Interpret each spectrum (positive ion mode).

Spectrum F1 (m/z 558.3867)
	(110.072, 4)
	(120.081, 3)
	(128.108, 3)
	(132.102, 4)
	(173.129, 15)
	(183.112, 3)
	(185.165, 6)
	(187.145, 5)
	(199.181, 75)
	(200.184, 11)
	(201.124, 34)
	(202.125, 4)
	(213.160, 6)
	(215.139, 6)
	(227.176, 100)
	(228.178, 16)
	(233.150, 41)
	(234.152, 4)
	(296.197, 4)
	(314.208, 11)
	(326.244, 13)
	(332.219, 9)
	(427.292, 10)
Likely formula C27H51N5O7 ([M+H]+, ion C27H52N5O7+). Confidence 0.99. It comes off at 4.9 min.
Assigned peaks: 332.219 = C15H30N3O5+; 326.244 = C17H32N3O3+; 314.208 = C15H28N3O4+; 296.197 = C15H26N3O3+; 233.150 = C10H21N2O4+; 227.176 = C12H23N2O2+; 215.139 = C10H19N2O3+; 213.160 = C11H21N2O2+; 201.124 = C9H17N2O3+; 199.181 = C11H23N2O+; 187.145 = C9H19N2O2+; 185.165 = C10H21N2O+; 173.129 = C8H17N2O2+; 132.102 = C6H14NO2+

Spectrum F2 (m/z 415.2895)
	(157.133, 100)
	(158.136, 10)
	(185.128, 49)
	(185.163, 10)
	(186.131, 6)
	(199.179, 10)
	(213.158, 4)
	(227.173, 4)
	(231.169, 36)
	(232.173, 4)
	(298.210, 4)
Likely formula C20H38N4O5 ([M+H]+, ion C20H39N4O5+). Likely class: Polypeptides. Confidence 0.99. It comes off at 4.1 min.
Assigned peaks: 231.169 = C11H23N2O3+; 227.173 = C12H23N2O2+; 199.179 = C11H23N2O+; 185.163 = C10H21N2O+; 185.128 = C9H17N2O2+; 157.133 = C8H17N2O+

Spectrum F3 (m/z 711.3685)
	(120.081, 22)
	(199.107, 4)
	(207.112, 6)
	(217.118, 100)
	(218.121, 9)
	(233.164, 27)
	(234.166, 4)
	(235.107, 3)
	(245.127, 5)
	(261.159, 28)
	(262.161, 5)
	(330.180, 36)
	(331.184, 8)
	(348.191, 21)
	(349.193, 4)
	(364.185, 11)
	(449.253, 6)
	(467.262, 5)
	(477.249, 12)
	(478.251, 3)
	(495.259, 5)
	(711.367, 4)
Likely formula C36H50N6O9 ([M+H]+, ion C36H51N6O9+). Likely class: Polypeptides. Confidence 0.96. It comes off at 4.8 min.
Assigned peaks: 711.367 = precursor; 261.159 = C15H21N2O2+; 233.164 = C14H21N2O+; 207.112 = C11H15N2O2+; 199.107 = C9H15N2O3+

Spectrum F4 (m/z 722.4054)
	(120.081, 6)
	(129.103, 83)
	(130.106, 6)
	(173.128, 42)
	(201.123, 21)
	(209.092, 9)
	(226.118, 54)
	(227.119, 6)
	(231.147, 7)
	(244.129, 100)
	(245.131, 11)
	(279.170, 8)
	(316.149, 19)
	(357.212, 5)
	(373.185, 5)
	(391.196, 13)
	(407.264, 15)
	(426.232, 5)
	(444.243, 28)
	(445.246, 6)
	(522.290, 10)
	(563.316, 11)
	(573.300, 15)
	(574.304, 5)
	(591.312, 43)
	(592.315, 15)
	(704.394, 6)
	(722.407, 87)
Likely formula C34H55N7O10 ([M+H]+, ion C34H56N7O10+). Confidence 0.99. It comes off at 4.2 min.
Assigned peaks: 722.407 = precursor; 704.394 = C34H54N7O9+ (H2O lost); 279.170 = C15H23N2O3+; 226.118 = C10H16N3O3+; 209.092 = C10H13N2O3+; 201.123 = C9H17N2O3+; 173.128 = C8H17N2O2+

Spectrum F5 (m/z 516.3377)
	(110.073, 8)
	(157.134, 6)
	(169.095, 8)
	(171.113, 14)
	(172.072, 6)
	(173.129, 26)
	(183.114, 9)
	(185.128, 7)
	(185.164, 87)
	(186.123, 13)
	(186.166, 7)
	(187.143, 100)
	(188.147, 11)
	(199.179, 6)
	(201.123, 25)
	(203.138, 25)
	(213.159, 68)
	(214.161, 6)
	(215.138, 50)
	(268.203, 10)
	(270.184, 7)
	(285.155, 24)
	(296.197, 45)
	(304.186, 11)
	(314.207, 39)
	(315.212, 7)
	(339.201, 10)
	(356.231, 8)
Likely formula C24H45N5O7 ([M+H]+, ion C24H46N5O7+). Confidence 0.95. It comes off at 3.7 min.
Assigned peaks: 339.201 = C16H27N4O4+; 314.207 = C15H28N3O4+; 304.186 = C13H26N3O5+; 296.197 = C15H26N3O3+; 285.155 = C12H21N4O4+; 268.203 = C14H26N3O2+; 215.138 = C10H19N2O3+; 213.159 = C11H21N2O2+; 203.138 = C9H19N2O3+; 201.123 = C9H17N2O3+; 199.179 = C11H23N2O+; 187.143 = C9H19N2O2+; 186.123 = C8H16N3O2+; 185.164 = C10H21N2O+; 185.128 = C9H17N2O2+; 183.114 = C9H15N2O2+; 173.129 = C8H17N2O2+; 172.072 = C6H10N3O3+; 171.113 = C8H15N2O2+; 157.134 = C8H17N2O+

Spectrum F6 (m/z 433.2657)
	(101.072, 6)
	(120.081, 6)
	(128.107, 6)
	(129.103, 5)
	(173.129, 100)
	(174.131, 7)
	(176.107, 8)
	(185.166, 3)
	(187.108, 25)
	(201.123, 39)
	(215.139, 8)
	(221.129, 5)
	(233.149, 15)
Likely formula C19H36N4O7 ([M+H]+, ion C19H37N4O7+). Confidence 0.98. It comes off at 1.9 min.
Assigned peaks: 233.149 = C10H21N2O4+; 221.129 = C12H17N2O2+; 215.139 = C10H19N2O3+; 201.123 = C9H17N2O3+; 187.108 = C8H15N2O3+; 176.107 = C11H14NO+; 173.129 = C8H17N2O2+; 128.107 = C7H14NO+; 101.072 = C4H9N2O+

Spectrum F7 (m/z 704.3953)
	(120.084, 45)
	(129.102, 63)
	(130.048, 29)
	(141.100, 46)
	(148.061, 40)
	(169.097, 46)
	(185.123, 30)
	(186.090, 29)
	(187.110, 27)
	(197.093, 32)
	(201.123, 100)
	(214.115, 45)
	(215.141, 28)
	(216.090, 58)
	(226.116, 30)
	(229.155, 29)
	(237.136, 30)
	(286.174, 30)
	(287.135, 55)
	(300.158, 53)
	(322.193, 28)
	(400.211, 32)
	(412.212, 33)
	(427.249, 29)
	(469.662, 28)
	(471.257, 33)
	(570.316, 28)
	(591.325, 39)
Composition C34H54N7O9+; not identified further. This ion alone may not settle the call. Confidence 0.93. It comes off at 4.1 min.
Assigned peaks: 322.193 = C20H24N3O+; 229.155 = C11H21N2O3+; 226.116 = C5H16N5O5+; 201.123 = C9H17N2O3+; 197.093 = C9H13N2O3+; 187.110 = C8H15N2O3+; 169.097 = C8H13N2O2+

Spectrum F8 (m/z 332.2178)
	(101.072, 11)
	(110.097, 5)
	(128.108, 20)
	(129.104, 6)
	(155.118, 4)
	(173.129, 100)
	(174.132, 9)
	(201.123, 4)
Likely formula C15H29N3O5 ([M+H]+, ion C15H30N3O5+). Likely class: Carboxylic acids and derivatives. Confidence 0.98. It comes off at 2.5 min.
Assigned peaks: 173.129 = C8H17N2O2+; 128.108 = C7H14NO+; 110.097 = C7H12N+; 101.072 = C4H9N2O+

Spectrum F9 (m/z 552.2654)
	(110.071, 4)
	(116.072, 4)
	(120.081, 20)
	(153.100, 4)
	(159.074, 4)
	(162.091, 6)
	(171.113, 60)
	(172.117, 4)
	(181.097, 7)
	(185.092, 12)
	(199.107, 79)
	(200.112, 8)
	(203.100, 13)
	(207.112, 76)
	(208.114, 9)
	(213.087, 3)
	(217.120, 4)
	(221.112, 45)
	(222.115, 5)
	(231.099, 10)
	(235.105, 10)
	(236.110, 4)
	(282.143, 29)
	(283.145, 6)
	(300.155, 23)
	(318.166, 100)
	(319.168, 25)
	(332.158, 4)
Likely formula C25H37N5O9 ([M+H]+, ion C25H38N5O9+). Likely class: Polypeptides. Confidence 0.92. It comes off at 2.9 min.
Possible structures for C25H37N5O9 [M+H]+ (probability): CC(O)C(NC(=O)C(NC(=O)C1CCCN1C(=O)C(Cc1ccccc1)NC(=O)C(N)CO)C(C)O)C(=O)O (in silico) (0.19); not listed (0.81)
Assigned peaks: 231.099 = C9H15N2O5+; 221.112 = C8H17N2O5+; 207.112 = C11H15N2O2+; 199.107 = C9H15N2O3+; 185.092 = C8H13N2O3+; 181.097 = C9H13N2O2+; 171.113 = C8H15N2O2+; 162.091 = C10H12NO+; 116.072 = C5H10NO2+; 110.071 = C5H8N3+

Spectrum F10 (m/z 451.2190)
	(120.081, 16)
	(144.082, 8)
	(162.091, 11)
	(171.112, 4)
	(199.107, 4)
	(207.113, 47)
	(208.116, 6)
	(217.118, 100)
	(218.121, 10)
Composition C21H31N4O7+; not identified further. Likely class: Polypeptides. Confidence 0.99. It comes off at 2.7 min.
Assigned peaks: 217.118 = C9H17N2O4+; 207.113 = C11H15N2O2+; 162.091 = C10H12NO+; 144.082 = C10H10N+

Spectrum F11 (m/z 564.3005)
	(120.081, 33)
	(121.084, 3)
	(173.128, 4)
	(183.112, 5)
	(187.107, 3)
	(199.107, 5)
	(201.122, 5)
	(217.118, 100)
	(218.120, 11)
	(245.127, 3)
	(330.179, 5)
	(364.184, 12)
Likely formula C27H41N5O8 ([M+H]+, ion C27H42N5O8+). Likely class: Polypeptides. Confidence 1.00. It comes off at 4.1 min.
Assigned peaks: 217.118 = C9H17N2O4+; 201.122 = C9H17N2O3+; 199.107 = C9H15N2O3+; 183.112 = C9H15N2O2+; 173.128 = C8H17N2O2+

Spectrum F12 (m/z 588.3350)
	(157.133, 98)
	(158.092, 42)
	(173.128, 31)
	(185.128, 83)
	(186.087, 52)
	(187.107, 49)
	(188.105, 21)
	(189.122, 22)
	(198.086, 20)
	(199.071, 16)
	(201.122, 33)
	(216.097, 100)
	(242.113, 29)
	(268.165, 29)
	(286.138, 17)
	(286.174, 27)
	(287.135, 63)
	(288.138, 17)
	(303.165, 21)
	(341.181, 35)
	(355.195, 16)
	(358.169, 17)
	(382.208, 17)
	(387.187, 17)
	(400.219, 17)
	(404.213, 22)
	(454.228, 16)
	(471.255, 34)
Likely formula C25H45N7O9 ([M+H]+, ion C25H46N7O9+). Confidence 0.98. It comes off at 3.1 min.
Assigned peaks: 201.122 = C9H17N2O3+; 198.086 = C8H12N3O3+; 187.107 = C8H15N2O3+; 186.087 = C7H12N3O3+; 185.128 = C9H17N2O2+; 173.128 = C8H17N2O2+; 158.092 = C6H12N3O2+; 157.133 = C8H17N2O+

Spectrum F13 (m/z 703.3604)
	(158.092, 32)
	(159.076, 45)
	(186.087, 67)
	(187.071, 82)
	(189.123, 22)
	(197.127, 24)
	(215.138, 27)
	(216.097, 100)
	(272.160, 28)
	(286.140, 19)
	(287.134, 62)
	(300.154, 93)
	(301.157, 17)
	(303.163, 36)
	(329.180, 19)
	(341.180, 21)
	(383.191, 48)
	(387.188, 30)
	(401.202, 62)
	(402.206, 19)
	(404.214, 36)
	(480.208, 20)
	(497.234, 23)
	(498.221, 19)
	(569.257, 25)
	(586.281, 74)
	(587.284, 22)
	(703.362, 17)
Likely formula C29H50N8O12 ([M+H]+, ion C29H51N8O12+). Likely class: Carboxylic acids and derivatives. Confidence 0.95. It comes off at 3.5 min.
Assigned peaks: 703.362 = precursor; 189.123 = C8H17N2O3+; 186.087 = C7H12N3O3+; 159.076 = C6H11N2O3+; 158.092 = C6H12N3O2+

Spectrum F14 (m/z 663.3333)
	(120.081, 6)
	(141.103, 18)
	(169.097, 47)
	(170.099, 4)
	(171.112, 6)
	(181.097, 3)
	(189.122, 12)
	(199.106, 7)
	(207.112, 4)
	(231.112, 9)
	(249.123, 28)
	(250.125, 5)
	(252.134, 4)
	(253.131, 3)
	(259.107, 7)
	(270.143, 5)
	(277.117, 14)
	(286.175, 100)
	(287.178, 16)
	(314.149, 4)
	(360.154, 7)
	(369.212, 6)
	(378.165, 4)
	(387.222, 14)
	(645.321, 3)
Likely formula C31H46N6O10 ([M+H]+, ion C31H47N6O10+). Likely class: Polypeptides. Confidence 0.92. It comes off at 3.8 min.
Possible structures for C31H46N6O10 [M+H]+ (probability): CC(NC(=O)C1CCCN1C(=O)C(NC(=O)C(Cc1ccccc1)NC(=O)C(N)CCC(=O)O)C(C)O)C(=O)NC(C(=O)O)C(C)C (in silico) (0.19); not listed (0.81)
Assigned peaks: 259.107 = C14H15N2O3+; 249.123 = C13H17N2O3+; 231.112 = C13H15N2O2+; 207.112 = C11H15N2O2+; 189.122 = C8H17N2O3+; 171.112 = C8H15N2O2+; 169.097 = C8H13N2O2+; 141.103 = C7H13N2O+

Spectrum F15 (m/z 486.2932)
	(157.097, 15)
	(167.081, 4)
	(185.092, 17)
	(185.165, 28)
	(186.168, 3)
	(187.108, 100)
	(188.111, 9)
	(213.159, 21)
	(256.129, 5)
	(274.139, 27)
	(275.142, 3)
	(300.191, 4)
Likely formula C22H39N5O7 ([M+H]+, ion C22H40N5O7+). Likely class: Polypeptides. Confidence 1.00. It comes off at 2.4 min.
Possible structures for C22H39N5O7 [M+H]+ (probability): CC(C)CC(NC(=O)C(N)C(C)C)C(=O)NC(CO)C(=O)N1CCCC1C(=O)NC(C)C(=O)O (0.30); CCC(C)C(NC(=O)C(N)C(C)C)C(=O)NC(CO)C(=O)N1CCCC1C(=O)NC(C)C(=O)O (in silico) (0.05); not listed (0.65)
Assigned peaks: 274.139 = C11H20N3O5+; 256.129 = C11H18N3O4+; 213.159 = C11H21N2O2+; 187.108 = C8H15N2O3+; 185.165 = C10H21N2O+; 185.092 = C8H13N2O3+; 167.081 = C8H11N2O2+; 157.097 = C7H13N2O2+

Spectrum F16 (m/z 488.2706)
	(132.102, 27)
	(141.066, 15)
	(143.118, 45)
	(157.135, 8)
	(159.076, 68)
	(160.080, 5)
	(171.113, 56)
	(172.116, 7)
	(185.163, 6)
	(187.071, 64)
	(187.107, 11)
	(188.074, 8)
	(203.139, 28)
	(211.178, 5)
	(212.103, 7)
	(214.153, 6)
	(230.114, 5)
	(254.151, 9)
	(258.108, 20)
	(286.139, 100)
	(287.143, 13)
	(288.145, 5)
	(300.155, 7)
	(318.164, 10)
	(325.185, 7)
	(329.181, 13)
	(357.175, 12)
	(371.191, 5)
Likely formula C21H37N5O8 ([M+H]+, ion C21H38N5O8+). Confidence 0.98. It comes off at 2.8 min.
Possible structures for C21H37N5O8 [M+H]+ (probability): CC(C)CC(NC(=O)C(C)NC(=O)C(CC(=O)O)NC(=O)C(C)NC(=O)C(N)C(C)C)C(=O)O (in silico) (0.08); CCC(C)C(NC(=O)C(C)NC(=O)C(CC(=O)O)NC(=O)C(C)NC(=O)C(N)C(C)C)C(=O)O (in silico) (0.03); not listed (0.89)
Assigned peaks: 371.191 = C16H27N4O6+; 357.175 = C15H25N4O6+; 329.181 = C14H25N4O5+; 300.155 = C13H22N3O5+; 258.108 = C10H16N3O5+; 254.151 = C12H20N3O3+; 230.114 = C9H16N3O4+; 214.153 = C10H20N3O2+; 212.103 = C9H14N3O3+; 203.139 = C9H19N2O3+; 187.107 = C8H15N2O3+; 187.071 = C7H11N2O4+; 171.113 = C8H15N2O2+; 159.076 = C6H11N2O3+; 157.135 = C8H17N2O+; 143.118 = C7H15N2O+; 141.066 = C6H9N2O2+; 132.102 = C6H14NO2+

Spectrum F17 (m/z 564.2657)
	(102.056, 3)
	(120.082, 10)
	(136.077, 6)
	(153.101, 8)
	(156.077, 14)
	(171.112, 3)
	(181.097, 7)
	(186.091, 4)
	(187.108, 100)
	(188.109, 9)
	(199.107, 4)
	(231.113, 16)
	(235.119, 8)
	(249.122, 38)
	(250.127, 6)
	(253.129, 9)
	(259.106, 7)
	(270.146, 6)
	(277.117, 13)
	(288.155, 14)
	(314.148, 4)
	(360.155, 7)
Likely formula C26H37N5O9 ([M+H]+, ion C26H38N5O9+). Likely class: Polypeptides. Confidence 0.98. It comes off at 2.7 min.
Possible structures for C26H37N5O9 [M+H]+ (probability): CC(NC(=O)C1CCCN1C(=O)C(NC(=O)C(Cc1ccccc1)NC(=O)C(N)CCC(=O)O)C(C)O)C(=O)O (in silico) (0.20); not listed (0.80)
Assigned peaks: 231.113 = C13H15N2O2+; 199.107 = C9H15N2O3+; 187.108 = C8H15N2O3+; 186.091 = C12H12NO+; 181.097 = C9H13N2O2+; 156.077 = C6H10N3O2+; 136.077 = C8H10NO+

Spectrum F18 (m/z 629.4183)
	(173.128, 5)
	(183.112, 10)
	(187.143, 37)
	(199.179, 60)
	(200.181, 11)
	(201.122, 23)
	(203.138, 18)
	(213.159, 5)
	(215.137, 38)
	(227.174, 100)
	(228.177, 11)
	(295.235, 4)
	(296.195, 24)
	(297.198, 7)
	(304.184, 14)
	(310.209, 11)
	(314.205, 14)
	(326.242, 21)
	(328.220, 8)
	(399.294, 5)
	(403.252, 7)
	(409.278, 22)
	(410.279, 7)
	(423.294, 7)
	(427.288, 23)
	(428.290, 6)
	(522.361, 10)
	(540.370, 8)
Likely formula C30H56N6O8 ([M+H]+, ion C30H57N6O8+). Confidence 0.99. It comes off at 4.6 min.
Assigned peaks: 522.361 = C27H48N5O5+; 310.209 = C11H28N5O5+; 227.174 = C12H23N2O2+; 213.159 = C11H21N2O2+; 187.143 = C9H19N2O2+; 183.112 = C9H15N2O2+; 173.128 = C8H17N2O2+

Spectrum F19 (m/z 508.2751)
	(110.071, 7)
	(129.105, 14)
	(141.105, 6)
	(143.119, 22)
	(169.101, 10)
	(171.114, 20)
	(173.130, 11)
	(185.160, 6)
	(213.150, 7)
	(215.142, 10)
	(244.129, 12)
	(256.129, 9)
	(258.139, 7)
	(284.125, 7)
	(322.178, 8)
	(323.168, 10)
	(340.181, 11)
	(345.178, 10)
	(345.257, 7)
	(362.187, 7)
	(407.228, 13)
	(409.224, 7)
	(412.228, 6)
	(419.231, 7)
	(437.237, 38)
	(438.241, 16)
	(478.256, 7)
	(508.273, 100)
Likely formula C22H39N5O7 ([M+Na]+, ion C22H39N5NaO7+). Likely class: Polypeptides. This ion alone may not settle the call. Confidence 0.92. It comes off at 2.4 min.
Assigned peaks: 508.273 = precursor; 345.257 = C21H33N2O2+; 258.139 = C6H20N5O6+; 213.150 = C12H21O3+; 143.119 = C7H15N2O+

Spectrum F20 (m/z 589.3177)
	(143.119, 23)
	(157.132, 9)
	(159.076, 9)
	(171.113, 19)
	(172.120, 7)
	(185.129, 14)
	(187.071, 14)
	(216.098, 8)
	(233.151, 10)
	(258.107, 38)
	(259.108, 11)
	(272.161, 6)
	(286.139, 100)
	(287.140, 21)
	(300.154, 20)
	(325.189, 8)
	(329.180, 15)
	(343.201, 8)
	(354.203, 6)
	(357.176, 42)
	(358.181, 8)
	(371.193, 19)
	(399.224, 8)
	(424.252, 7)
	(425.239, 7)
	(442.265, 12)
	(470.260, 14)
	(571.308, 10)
Likely formula C25H44N6O10 ([M+H]+, ion C25H45N6O10+). Likely class: Carboxylic acids and derivatives. Confidence 0.98. It comes off at 2.7 min.
Assigned peaks: 571.308 = C25H43N6O9+ (H2O lost); 470.260 = C21H36N5O7+; 343.201 = C15H27N4O5+; 272.161 = C12H22N3O4+; 216.098 = C8H14N3O4+; 185.129 = C9H17N2O2+; 172.120 = C6H14N5O+; 171.113 = C8H15N2O2+; 159.076 = C6H11N2O3+; 143.119 = C7H15N2O+

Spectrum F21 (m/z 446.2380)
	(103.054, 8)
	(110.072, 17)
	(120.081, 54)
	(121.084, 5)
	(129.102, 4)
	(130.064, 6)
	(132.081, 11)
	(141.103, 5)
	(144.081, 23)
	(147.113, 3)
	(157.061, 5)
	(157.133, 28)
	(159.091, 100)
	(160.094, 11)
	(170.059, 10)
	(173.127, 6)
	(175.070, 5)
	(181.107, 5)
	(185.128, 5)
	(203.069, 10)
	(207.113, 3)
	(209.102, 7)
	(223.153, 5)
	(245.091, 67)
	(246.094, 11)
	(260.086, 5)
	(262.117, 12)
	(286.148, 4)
Likely formula C22H31N5O5 ([M+H]+, ion C22H32N5O5+). Likely class: Polypeptides. Confidence 0.94. It comes off at 4.0 min.
Possible structures for C22H31N5O5 [M+H]+ (probability): CC(C)CC(NC(=O)C(C)N)C(=O)NC(Cc1c[nH]c2ccccc12)C(=O)NCC(=O)O (in silico) (0.07); CCC(C)C(NC(=O)C(C)N)C(=O)NC(Cc1c[nH]c2ccccc12)C(=O)NCC(=O)O (in silico) (0.03); not listed (0.90)
Assigned peaks: 209.102 = C9H13N4O2+; 185.128 = C9H17N2O2+; 170.059 = C11H8NO+; 159.091 = C10H11N2+; 157.133 = C8H17N2O+; 157.061 = C6H9N2O3+; 144.081 = C10H10N+; 141.103 = C7H13N2O+; 132.081 = C9H10N+; 130.064 = C9H8N+; 110.072 = C5H8N3+; 103.054 = C8H7+

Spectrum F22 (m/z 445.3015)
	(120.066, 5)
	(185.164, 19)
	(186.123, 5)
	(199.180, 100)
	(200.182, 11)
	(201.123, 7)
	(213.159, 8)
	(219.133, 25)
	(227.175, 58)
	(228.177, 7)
Likely formula C21H40N4O6 ([M+H]+, ion C21H41N4O6+). Confidence 0.99. It comes off at 3.3 min.
Assigned peaks: 227.175 = C12H23N2O2+; 219.133 = C9H19N2O4+; 213.159 = C11H21N2O2+; 201.123 = C9H17N2O3+; 199.180 = C11H23N2O+; 186.123 = C8H16N3O2+; 185.164 = C10H21N2O+

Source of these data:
Source: Homo sapiens
Mass spectrometer: maXis
Study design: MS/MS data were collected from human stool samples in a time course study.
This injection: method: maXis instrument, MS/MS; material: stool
Study: Human Stool Study from Human Stool
Keywords: Human, Time Course, Stool
